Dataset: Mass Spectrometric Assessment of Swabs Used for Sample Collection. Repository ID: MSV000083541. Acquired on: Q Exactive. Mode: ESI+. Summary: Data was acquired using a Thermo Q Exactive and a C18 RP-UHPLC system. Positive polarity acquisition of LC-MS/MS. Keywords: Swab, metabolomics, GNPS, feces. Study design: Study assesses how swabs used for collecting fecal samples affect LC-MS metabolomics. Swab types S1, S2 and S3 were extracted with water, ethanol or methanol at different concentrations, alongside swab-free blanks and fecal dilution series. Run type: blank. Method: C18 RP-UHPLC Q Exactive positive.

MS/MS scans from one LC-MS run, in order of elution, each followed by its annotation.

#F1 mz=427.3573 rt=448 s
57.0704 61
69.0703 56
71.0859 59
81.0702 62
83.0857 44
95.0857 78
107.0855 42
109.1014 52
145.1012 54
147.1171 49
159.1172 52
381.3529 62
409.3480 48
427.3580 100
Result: The ion is C29H47O2+.
Assigned peaks: 427.3580 precursor; 409.3480 C29H45O+ loss of H2O; 381.3529 C28H45+ loss of CH2O2; 159.1172 C12H15+; 147.1171 C11H15+; 145.1012 C11H13+; 109.1014 C8H13+; 107.0855 C8H11+; 95.0857 C7H11+; 83.0857 C6H11+; 81.0702 C6H9+; 71.0859 C5H11+; 69.0703 C5H9+; 57.0704 C4H9+

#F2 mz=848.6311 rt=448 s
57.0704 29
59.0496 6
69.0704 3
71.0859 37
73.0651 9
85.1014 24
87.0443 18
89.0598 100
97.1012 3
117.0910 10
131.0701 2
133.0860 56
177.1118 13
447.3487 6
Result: Likely formula C42H86O15 ([M+NH4]+, ion C42H90NO15+). Class: Organooxygen compounds.
Assigned peaks: 447.3487 C28H47O4+; 177.1118 C8H17O4+; 133.0860 C6H13O3+; 117.0910 C6H13O2+; 89.0598 C4H9O2+; 87.0443 C4H7O2+; 85.1014 C6H13+; 73.0651 C4H9O+; 71.0859 C5H11+; 59.0496 C3H7O+; 57.0704 C4H9+
Ranked candidates for C42H86O15 [M+NH4]+: CCCCCCCCCCCCCCOCCOCCOCCOCCOCCOCCOCCOCCOCCOCCOCCOCCOCCOCCO: 0.30; something else: 0.70

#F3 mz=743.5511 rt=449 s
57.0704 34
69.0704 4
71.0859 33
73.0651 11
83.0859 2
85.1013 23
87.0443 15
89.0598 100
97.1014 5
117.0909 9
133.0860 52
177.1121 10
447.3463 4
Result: Likely formula C38H78O13 ([M+H]+, ion C38H79O13+). Class: Organooxygen compounds.
Assigned peaks: 177.1121 C8H17O4+; 133.0860 C6H13O3+; 117.0909 C6H13O2+; 97.1014 C7H13+; 89.0598 C4H9O2+; 87.0443 C4H7O2+; 85.1013 C6H13+; 73.0651 C4H9O+; 71.0859 C5H11+; 69.0704 C5H9+; 57.0704 C4H9+
Ranked candidates for C38H78O13 [M+H]+: CCCCCCCCCCCCCCOCCOCCOCCOCCOCCOCCOCCOCCOCCOCCOCCOCCO: 0.48; something else: 0.52

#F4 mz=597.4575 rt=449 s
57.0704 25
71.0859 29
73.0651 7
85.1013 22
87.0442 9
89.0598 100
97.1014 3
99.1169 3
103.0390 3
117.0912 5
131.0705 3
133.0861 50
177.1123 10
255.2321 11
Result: The ion is C31H65O10+. Class: Organooxygen compounds.
Assigned peaks: 255.2321 C16H31O2+; 177.1123 C8H17O4+; 133.0861 C6H13O3+; 117.0912 C6H13O2+; 89.0598 C4H9O2+; 87.0442 C4H7O2+; 85.1013 C6H13+; 73.0651 C4H9O+; 71.0859 C5H11+; 57.0704 C4H9+

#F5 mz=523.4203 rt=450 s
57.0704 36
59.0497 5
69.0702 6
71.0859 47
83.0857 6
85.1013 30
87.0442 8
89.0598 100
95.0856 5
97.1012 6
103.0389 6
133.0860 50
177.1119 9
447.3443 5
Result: Likely formula C28H58O8 ([M+H]+, ion C28H59O8+). Class: Organooxygen compounds.
Assigned peaks: 103.0389 C4H7O3+; 97.1012 C7H13+; 95.0856 C7H11+; 87.0442 C4H7O2+; 85.1013 C6H13+; 83.0857 C6H11+; 71.0859 C5H11+; 69.0702 C5H9+; 59.0497 C3H7O+; 57.0704 C4H9+
Ranked candidates for C28H58O8 [M+H]+: CCCCCCCCCCCCCCOCCOCCOCCOCCOCCOCCOCCO: 0.48; CCCCCCCCCCCC(C)COCCOCCOCCOCCOCCOCCOCCO (in silico): 0.03; something else: 0.49

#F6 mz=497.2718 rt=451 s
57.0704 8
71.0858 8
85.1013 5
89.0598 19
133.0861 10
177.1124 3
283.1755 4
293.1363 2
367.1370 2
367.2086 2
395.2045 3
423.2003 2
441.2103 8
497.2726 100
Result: Likely formula C24H42O9 ([M+Na]+, ion C24H42NaO9+).
Assigned peaks: 497.2726 precursor; 441.2103 C20H34NaO9+ loss of C4H8; 423.2003 C20H32NaO8+ loss of C4H10O; 395.2045 C19H32NaO7+; 367.2086 C18H32NaO6+; 367.1370 C16H24NaO8+; 293.1363 C14H22NaO5+; 283.1755 C12H27O7+; 177.1124 C8H17O4+; 133.0861 C6H13O3+; 89.0598 C4H9O2+; 85.1013 C6H13+; 71.0858 C5H11+; 57.0704 C4H9+

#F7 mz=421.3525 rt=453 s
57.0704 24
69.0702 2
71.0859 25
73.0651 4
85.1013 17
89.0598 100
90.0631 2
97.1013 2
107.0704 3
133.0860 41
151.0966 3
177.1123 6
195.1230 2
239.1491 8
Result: Likely formula C23H48O6 ([M+H]+, ion C23H49O6+). Class: Organooxygen compounds.
Assigned peaks: 239.1491 C10H23O6+; 85.1013 C6H13+; 71.0859 C5H11+; 57.0704 C4H9+
Ranked candidates for C23H48O6 [M+H]+: 2-[2-[2-[2-(2-tridecoxyethoxy)ethoxy]ethoxy]ethoxy]ethanol, CCCCCCCCCCCCCOCCOCCOCCOCCOCCO: 0.48; something else: 0.52

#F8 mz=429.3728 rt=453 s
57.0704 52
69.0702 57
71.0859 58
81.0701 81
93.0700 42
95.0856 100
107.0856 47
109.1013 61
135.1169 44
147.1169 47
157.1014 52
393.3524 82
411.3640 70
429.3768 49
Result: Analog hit: cholestan-6-oxo-3,5-diol (LMST01010126) | CC(C)CCCC(C)C1CCC2C3CC(=O)C4(O)CC(O)CCC4(C)C3CCC12C | [M+H-H2O]+ | delta +28.0313 | +C2H4. Ion formula C29H49O2+. The link is tentative.
Assigned peaks: 429.3768 precursor; 411.3640 C29H47O+ loss of H2O; 393.3524 C29H45+ loss of 2 H2O; 157.1014 C12H13+; 147.1169 C11H15+; 135.1169 C10H15+; 109.1013 C8H13+; 107.0856 C8H11+; 95.0856 C7H11+; 93.0700 C7H9+; 81.0701 C6H9+; 71.0859 C5H11+; 69.0702 C5H9+; 57.0704 C4H9+

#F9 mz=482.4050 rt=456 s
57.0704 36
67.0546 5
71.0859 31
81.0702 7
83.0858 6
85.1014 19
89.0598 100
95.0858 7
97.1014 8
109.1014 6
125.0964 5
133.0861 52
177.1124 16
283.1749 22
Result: Likely formula C25H52O7 ([M+NH4]+, ion C25H56NO7+). Class: Organooxygen compounds.
Assigned peaks: 283.1749 C12H27O7+; 125.0964 C8H13O+; 109.1014 C8H13+; 97.1014 C7H13+; 95.0858 C7H11+; 85.1014 C6H13+; 83.0858 C6H11+; 81.0702 C6H9+; 71.0859 C5H11+; 67.0546 C5H7+; 57.0704 C4H9+
Ranked candidates for C25H52O7 [M+NH4]+: CCCCCCCCCCCCCOCCOCCOCCOCCOCCOCCO: 0.30; CC(C)CCCCCCCCCCOCCOCCOCCOCCOCCOCCO: 0.11; something else: 0.59

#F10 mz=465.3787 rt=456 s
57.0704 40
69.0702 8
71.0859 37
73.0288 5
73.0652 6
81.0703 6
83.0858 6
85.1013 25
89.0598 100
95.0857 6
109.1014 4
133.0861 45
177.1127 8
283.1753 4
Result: Likely formula C25H52O7 ([M+H]+, ion C25H53O7+). Class: Organooxygen compounds.
Assigned peaks: 95.0857 C7H11+; 85.1013 C6H13+; 83.0858 C6H11+; 81.0703 C6H9+; 73.0652 C4H9O+; 73.0288 C3H5O2+; 71.0859 C5H11+; 69.0702 C5H9+; 57.0704 C4H9+
Ranked candidates for C25H52O7 [M+H]+: CCCCCCCCCCCCCOCCOCCOCCOCCOCCOCCO: 0.30; CC(C)CCCCCCCCCCOCCOCCOCCOCCOCCOCCO: 0.12; something else: 0.58

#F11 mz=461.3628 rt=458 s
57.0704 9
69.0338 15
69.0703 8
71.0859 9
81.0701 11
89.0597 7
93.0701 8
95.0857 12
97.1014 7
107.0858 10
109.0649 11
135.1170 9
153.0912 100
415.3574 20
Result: The ion is C29H49O4+.
Assigned peaks: 415.3574 C28H47O2+ loss of CH2O2; 153.0912 C9H13O2+; 135.1170 C10H15+; 109.0649 C7H9O+; 107.0858 C8H11+; 97.1014 C7H13+; 95.0857 C7H11+; 93.0701 C7H9+; 81.0701 C6H9+; 71.0859 C5H11+; 69.0703 C5H9+; 69.0338 C4H5O+; 57.0704 C4H9+

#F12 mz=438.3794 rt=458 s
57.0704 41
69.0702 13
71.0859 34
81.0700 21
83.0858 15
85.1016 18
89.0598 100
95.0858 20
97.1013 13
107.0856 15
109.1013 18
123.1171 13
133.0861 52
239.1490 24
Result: Likely formula C23H48O6 ([M+NH4]+, ion C23H52NO6+). Class: Organooxygen compounds.
Assigned peaks: 239.1490 C10H23O6+; 123.1171 C9H15+; 109.1013 C8H13+; 107.0856 C8H11+; 97.1013 C7H13+; 95.0858 C7H11+; 85.1016 C6H13+; 83.0858 C6H11+; 81.0700 C6H9+; 71.0859 C5H11+; 69.0702 C5H9+; 57.0704 C4H9+
Ranked candidates for C23H48O6 [M+NH4]+: 2-[2-[2-[2-(2-tridecoxyethoxy)ethoxy]ethoxy]ethoxy]ethanol, CCCCCCCCCCCCCOCCOCCOCCOCCOCCO: 0.29; something else: 0.71

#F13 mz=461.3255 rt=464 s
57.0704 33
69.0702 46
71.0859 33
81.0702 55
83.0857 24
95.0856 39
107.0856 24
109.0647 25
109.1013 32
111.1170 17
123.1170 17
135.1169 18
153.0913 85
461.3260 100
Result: Tentative composition C28H45O5+. Another ion of the same compound would help confirm this.
Assigned peaks: 461.3260 precursor; 153.0913 C9H13O2+; 135.1169 C10H15+; 123.1170 C9H15+; 111.1170 C8H15+; 109.1013 C8H13+; 109.0647 C7H9O+; 107.0856 C8H11+; 95.0856 C7H11+; 83.0857 C6H11+; 81.0702 C6H9+; 71.0859 C5H11+; 69.0702 C5H9+; 57.0704 C4H9+

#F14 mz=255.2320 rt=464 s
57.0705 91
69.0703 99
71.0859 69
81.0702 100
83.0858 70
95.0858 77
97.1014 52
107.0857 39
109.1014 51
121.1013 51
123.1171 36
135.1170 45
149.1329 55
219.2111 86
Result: The ion is C16H31O2+.
Assigned peaks: 219.2111 C16H27+ loss of 2 H2O; 135.1170 C10H15+; 123.1171 C9H15+; 121.1013 C9H13+; 109.1014 C8H13+; 107.0857 C8H11+; 97.1014 C7H13+; 95.0858 C7H11+; 83.0858 C6H11+; 81.0702 C6H9+; 71.0859 C5H11+; 69.0703 C5H9+; 57.0705 C4H9+

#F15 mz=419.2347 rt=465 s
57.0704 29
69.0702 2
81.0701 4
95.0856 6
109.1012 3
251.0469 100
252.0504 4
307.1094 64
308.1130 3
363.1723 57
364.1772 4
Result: The ion is C24H36O4P+. Class: Organic phosphoric acids and derivatives. Possibly formed in the source.
Assigned peaks: 363.1723 C20H28O4P+ loss of C4H8; 307.1094 C16H20O4P+; 251.0469 C12H12O4P+; 95.0856 C7H11+; 81.0701 C6H9+; 57.0704 C4H9+

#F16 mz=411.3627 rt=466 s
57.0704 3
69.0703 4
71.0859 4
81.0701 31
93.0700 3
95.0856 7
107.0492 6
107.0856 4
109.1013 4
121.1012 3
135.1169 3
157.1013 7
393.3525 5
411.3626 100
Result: The ion is C29H47O+. Class: Steroids and steroid derivatives.
Assigned peaks: 411.3626 precursor; 393.3525 C29H45+ loss of H2O; 157.1013 C12H13+; 135.1169 C10H15+; 121.1012 C9H13+; 109.1013 C8H13+; 107.0856 C8H11+; 107.0492 C7H7O+; 95.0856 C7H11+; 93.0700 C7H9+; 81.0701 C6H9+; 71.0859 C5H11+; 69.0703 C5H9+; 57.0704 C4H9+

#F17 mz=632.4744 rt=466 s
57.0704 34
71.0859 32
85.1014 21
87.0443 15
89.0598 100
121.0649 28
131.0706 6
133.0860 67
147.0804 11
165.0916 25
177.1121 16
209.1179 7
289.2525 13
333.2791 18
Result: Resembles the [M+NH4]+ spectrum of Nonoxynol-9 (CCCCCCCCCc1ccc(OCCOCCOCCOCCOCCOCCOCCOCCOCCO)cc1, m/z 634.4525); the precursor differs by +CH2 -O. That gives C34H62O9 ([M+NH4]+). The formula is firmer than the structure.
Assigned peaks: 333.2791 C22H37O2+; 289.2525 C20H33O+; 209.1179 C12H17O3+; 165.0916 C10H13O2+; 147.0804 C10H11O+; 131.0706 C6H11O3+; 121.0649 C8H9O+; 87.0443 C4H7O2+; 85.1014 C6H13+; 71.0859 C5H11+; 57.0704 C4H9+

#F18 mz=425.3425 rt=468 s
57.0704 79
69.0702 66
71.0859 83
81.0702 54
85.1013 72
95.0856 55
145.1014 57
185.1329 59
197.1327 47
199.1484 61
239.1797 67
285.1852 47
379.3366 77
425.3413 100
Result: The ion is C29H45O2+.
Assigned peaks: 425.3413 precursor; 379.3366 C28H43+ loss of CH2O2; 285.1852 C19H25O2+; 239.1797 C18H23+; 199.1484 C15H19+; 197.1327 C15H17+; 185.1329 C14H17+; 145.1014 C11H13+; 95.0856 C7H11+; 85.1013 C6H13+; 81.0702 C6H9+; 71.0859 C5H11+; 69.0702 C5H9+; 57.0704 C4H9+

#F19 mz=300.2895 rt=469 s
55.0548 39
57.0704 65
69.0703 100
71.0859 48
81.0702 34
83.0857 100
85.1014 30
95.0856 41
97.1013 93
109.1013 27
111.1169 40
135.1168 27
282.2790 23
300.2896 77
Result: The ion is C18H38NO2+. Class: Fatty Acyls.
Assigned peaks: 300.2896 precursor; 282.2790 C18H36NO+ loss of H2O; 135.1168 C10H15+; 111.1169 C8H15+; 109.1013 C8H13+; 97.1013 C7H13+; 95.0856 C7H11+; 85.1014 C6H13+; 83.0857 C6H11+; 81.0702 C6H9+; 71.0859 C5H11+; 69.0703 C5H9+; 57.0704 C4H9+; 55.0548 C4H7+

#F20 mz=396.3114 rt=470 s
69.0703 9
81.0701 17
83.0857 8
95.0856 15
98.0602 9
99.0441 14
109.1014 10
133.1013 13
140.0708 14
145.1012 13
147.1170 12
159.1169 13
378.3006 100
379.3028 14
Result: The ion is C23H42NO4+.
Assigned peaks: 378.3006 C23H40NO3+ loss of H2O; 159.1169 C12H15+; 147.1170 C11H15+; 145.1012 C11H13+; 140.0708 C7H10NO2+; 133.1013 C10H13+; 109.1014 C8H13+; 99.0441 C5H7O2+; 98.0602 C5H8NO+; 95.0856 C7H11+; 83.0857 C6H11+; 81.0701 C6H9+; 69.0703 C5H9+

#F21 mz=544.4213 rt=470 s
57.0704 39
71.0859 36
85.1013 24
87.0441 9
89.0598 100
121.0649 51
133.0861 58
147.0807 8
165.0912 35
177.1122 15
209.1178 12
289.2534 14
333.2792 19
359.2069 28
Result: Likely formula C30H54O7 ([M+NH4]+, ion C30H58NO7+).
Assigned peaks: 359.2069 C18H31O7+; 289.2534 C20H33O+; 209.1178 C12H17O3+; 165.0912 C10H13O2+; 147.0807 C10H11O+; 121.0649 C8H9O+; 87.0441 C4H7O2+; 85.1013 C6H13+; 71.0859 C5H11+; 57.0704 C4H9+

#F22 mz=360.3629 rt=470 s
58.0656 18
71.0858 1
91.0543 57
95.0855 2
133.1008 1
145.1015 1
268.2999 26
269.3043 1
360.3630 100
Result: Cetalkonium, CCCCCCCCCCCCCCCC[N+](C)(C)Cc1ccccc1 or a close isomer (C25H46N, [M]+). Class: Benzene and substituted derivatives.
Assigned peaks: 360.3630 precursor; 268.2999 C18H38N+ loss of C7H8; 91.0543 C7H7+; 58.0656 C3H8N+
Ranked candidates for C25H46N [M]+: Cetalkonium, CCCCCCCCCCCCCCCC[N+](C)(C)Cc1ccccc1: 0.97; something else: 0.03

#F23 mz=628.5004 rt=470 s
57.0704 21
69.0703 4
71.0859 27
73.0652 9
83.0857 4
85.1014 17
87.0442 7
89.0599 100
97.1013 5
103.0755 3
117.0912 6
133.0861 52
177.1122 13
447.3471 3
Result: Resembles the [M+NH4]+ spectrum of Polidocanol (CCCCCCCCCCCCOCCOCCOCCOCCOCCOCCOCCOCCOCCO, m/z 600.4681); the precursor differs by +C2H4. Likely C32H66O10, observed as [M+NH4]+. Most simply C2H4 more (chain two carbons longer, or two methyls), position undetermined.
Assigned peaks: 177.1122 C8H17O4+; 133.0861 C6H13O3+; 117.0912 C6H13O2+; 97.1013 C7H13+; 89.0599 C4H9O2+; 87.0442 C4H7O2+; 85.1014 C6H13+; 83.0857 C6H11+; 73.0652 C4H9O+; 71.0859 C5H11+; 69.0703 C5H9+; 57.0704 C4H9+

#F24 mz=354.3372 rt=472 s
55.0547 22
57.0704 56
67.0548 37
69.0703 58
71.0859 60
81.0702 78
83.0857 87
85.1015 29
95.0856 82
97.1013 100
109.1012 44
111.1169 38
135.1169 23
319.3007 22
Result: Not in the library, but it fragments like FA 22:1 amide offset by +15.9949 = +O. So [M+H]+ of C22H43NO2. Probably an extra oxygen (hydroxylated or oxidized form); the site is not known. The formula is firmer than the structure.
Assigned peaks: 319.3007 C22H39O+ loss of H2O + NH3; 135.1169 C10H15+; 111.1169 C8H15+; 109.1012 C8H13+; 97.1013 C7H13+; 95.0856 C7H11+; 85.1015 C6H13+; 83.0857 C6H11+; 81.0702 C6H9+; 71.0859 C5H11+; 69.0703 C5H9+; 67.0548 C5H7+; 57.0704 C4H9+; 55.0547 C4H7+

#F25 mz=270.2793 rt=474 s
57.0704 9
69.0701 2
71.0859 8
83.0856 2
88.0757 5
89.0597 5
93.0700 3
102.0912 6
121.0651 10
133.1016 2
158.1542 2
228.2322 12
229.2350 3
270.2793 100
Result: Likely formula C17H35NO ([M+H]+, ion C17H36NO+).
Assigned peaks: 270.2793 precursor; 228.2322 C14H30NO+ loss of C3H6; 158.1542 C9H20NO+; 102.0912 C5H12NO+; 93.0700 C7H9+; 88.0757 C4H10NO+; 83.0856 C6H11+; 71.0859 C5H11+; 69.0701 C5H9+; 57.0704 C4H9+

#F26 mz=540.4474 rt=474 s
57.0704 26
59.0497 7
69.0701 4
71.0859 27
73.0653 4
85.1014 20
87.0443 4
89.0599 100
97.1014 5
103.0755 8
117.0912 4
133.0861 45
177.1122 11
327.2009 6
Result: Likely formula C28H58O8 ([M+NH4]+, ion C28H62NO8+). Class: Organooxygen compounds.
Assigned peaks: 327.2009 C14H31O8+; 103.0755 C5H11O2+; 97.1014 C7H13+; 85.1014 C6H13+; 73.0653 C4H9O+; 71.0859 C5H11+; 59.0497 C3H7O+; 57.0704 C4H9+
Ranked candidates for C28H58O8 [M+NH4]+: CCCCCCCCCCCCCCOCCOCCOCCOCCOCCOCCOCCO: 0.48; something else: 0.52

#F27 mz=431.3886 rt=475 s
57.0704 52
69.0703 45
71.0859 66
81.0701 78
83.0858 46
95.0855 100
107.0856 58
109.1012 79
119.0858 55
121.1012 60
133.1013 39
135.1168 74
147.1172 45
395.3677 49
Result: Likely formula C29H50O2 ([M+H]+, ion C29H51O2+).
Assigned peaks: 395.3677 C29H47+ loss of 2 H2O; 147.1172 C11H15+; 135.1168 C10H15+; 133.1013 C10H13+; 121.1012 C9H13+; 119.0858 C9H11+; 109.1012 C8H13+; 107.0856 C8H11+; 95.0855 C7H11+; 83.0858 C6H11+; 81.0701 C6H9+; 71.0859 C5H11+; 69.0703 C5H9+; 57.0704 C4H9+
Ranked candidates for C29H50O2 [M+H]+: Ikshusterol, CCC(CCC(C)C1CCC2C3C(O)C=C4CC(O)CCC4(C)C3CCC12C)C(C)C: 0.19; Stigmast-4-ene-3,6-diol, CCC(CCC(C)C1CCC2C3CC(O)C4=CC(O)CCC4(C)C3CCC12C)C(C)C: 0.16; stigmast-5-ene-3b,4b-diol, CCC(CCC(C)C1CCC2C3CC=C4C(O)C(O)CCC4(C)C3CCC12C)C(C)C: 0.04; something else: 0.61

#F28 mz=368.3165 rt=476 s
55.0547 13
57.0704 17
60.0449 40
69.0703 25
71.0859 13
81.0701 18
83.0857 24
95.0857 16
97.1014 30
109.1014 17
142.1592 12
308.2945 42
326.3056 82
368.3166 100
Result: Tentative composition C22H42NO3+.
Assigned peaks: 368.3166 precursor; 326.3056 C20H40NO2+ loss of C2H2O; 308.2945 C20H38NO+ loss of C2H4O2; 142.1592 C9H20N+; 109.1014 C8H13+; 97.1014 C7H13+; 95.0857 C7H11+; 83.0857 C6H11+; 81.0701 C6H9+; 71.0859 C5H11+; 69.0703 C5H9+; 60.0449 C2H6NO+; 57.0704 C4H9+; 55.0547 C4H7+

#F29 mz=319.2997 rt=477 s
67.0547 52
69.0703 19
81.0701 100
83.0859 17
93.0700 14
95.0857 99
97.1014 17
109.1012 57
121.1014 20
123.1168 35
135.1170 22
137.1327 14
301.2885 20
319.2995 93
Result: The ion is C22H39O+. Class: Fatty Acyls.
Assigned peaks: 319.2995 precursor; 301.2885 C22H37+ loss of H2O; 137.1327 C10H17+; 135.1170 C10H15+; 123.1168 C9H15+; 121.1014 C9H13+; 109.1012 C8H13+; 97.1014 C7H13+; 95.0857 C7H11+; 93.0700 C7H9+; 83.0859 C6H11+; 81.0701 C6H9+; 69.0703 C5H9+; 67.0547 C5H7+

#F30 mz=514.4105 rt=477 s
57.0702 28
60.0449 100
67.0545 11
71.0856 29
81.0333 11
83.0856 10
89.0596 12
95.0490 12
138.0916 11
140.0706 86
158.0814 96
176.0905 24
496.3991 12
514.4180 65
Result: No confident match or formula.

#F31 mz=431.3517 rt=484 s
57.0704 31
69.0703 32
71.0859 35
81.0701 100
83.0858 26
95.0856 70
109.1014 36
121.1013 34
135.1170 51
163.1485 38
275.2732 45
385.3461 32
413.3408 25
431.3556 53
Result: Not annotated.

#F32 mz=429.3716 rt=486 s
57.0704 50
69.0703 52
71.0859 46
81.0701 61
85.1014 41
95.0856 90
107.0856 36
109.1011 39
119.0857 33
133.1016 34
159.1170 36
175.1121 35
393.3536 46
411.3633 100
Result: Level 3: related to the [M+H-H2O]+ ion of cholestan-6-oxo-3,5-diol (LMST01010126), CC(C)CCCC(C)C1CCC2C3CC(=O)C4(O)CC(O)CCC4(C)C3CCC12C, with +C2H4 (+28.0313 Da). Ion formula C29H49O2+.
Assigned peaks: 411.3633 C29H47O+ loss of H2O; 175.1121 C12H15O+; 159.1170 C12H15+; 133.1016 C10H13+; 119.0857 C9H11+; 109.1011 C8H13+; 107.0856 C8H11+; 95.0856 C7H11+; 85.1014 C6H13+; 81.0701 C6H9+; 71.0859 C5H11+; 69.0703 C5H9+; 57.0704 C4H9+

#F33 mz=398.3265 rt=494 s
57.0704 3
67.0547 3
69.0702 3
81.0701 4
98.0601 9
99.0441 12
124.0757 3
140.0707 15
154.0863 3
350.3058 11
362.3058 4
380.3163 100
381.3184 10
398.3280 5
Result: The ion is C23H44NO4+.
Assigned peaks: 398.3280 precursor; 380.3163 C23H42NO3+ loss of H2O; 350.3058 C22H40NO2+ loss of CH4O2; 140.0707 C7H10NO2+; 99.0441 C5H7O2+; 98.0601 C5H8NO+; 81.0701 C6H9+
